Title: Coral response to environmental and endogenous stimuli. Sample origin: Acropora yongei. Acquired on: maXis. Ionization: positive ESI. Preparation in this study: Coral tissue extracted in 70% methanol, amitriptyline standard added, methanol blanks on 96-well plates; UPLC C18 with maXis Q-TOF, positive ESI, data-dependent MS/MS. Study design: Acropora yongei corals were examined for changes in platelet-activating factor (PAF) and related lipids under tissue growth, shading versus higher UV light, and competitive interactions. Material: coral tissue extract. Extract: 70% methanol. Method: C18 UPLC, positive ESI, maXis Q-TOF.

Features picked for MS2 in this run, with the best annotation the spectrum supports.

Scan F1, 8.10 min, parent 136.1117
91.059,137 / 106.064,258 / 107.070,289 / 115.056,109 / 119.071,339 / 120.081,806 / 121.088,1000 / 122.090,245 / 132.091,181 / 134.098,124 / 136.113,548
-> Composition C9H14N+; not identified further. Confidence 0.92.
Annotated peaks: 106.064 = C7H8N+; 120.081 = C8H10N+; 136.113 = C9H14N+ (precursor)

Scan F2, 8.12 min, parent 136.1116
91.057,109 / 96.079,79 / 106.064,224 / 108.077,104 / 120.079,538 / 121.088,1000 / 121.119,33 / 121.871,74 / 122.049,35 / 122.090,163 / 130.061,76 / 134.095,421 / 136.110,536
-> Composition C9H14N+; not identified further. Confidence 1.00.
Annotated peaks: 106.064 = C7H8N+; 120.079 = C8H10N+; 136.110 = C9H14N+ (precursor)

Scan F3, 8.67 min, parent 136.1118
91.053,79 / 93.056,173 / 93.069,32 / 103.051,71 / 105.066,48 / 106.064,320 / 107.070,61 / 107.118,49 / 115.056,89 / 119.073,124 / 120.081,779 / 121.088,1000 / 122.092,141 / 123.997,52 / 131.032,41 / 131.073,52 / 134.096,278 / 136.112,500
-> Composition C9H14N+; not identified further. Confidence 1.00.
Annotated peaks: 91.053 = C7H7+; 106.064 = C7H8N+; 120.081 = C8H10N+; 136.112 = C9H14N+ (precursor)

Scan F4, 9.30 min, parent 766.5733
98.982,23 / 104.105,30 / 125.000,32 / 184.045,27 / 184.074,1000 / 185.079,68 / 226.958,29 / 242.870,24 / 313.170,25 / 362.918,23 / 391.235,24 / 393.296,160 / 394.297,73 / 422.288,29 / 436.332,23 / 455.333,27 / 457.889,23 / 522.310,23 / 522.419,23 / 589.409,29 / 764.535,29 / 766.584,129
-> Composition C44H81NO7P+; not identified further. Likely class: Glycerophospholipids. Confidence 0.98.

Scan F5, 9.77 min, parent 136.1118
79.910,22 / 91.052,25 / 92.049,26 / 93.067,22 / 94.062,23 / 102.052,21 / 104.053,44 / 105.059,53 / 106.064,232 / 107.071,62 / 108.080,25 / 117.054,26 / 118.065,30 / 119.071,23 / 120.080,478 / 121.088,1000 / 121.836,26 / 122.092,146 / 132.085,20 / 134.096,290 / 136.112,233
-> Composition C9H14N+; not identified further. Confidence 1.00.
Annotated peaks: 106.064 = C7H8N+; 120.080 = C8H10N+; 136.112 = C9H14N+ (precursor)
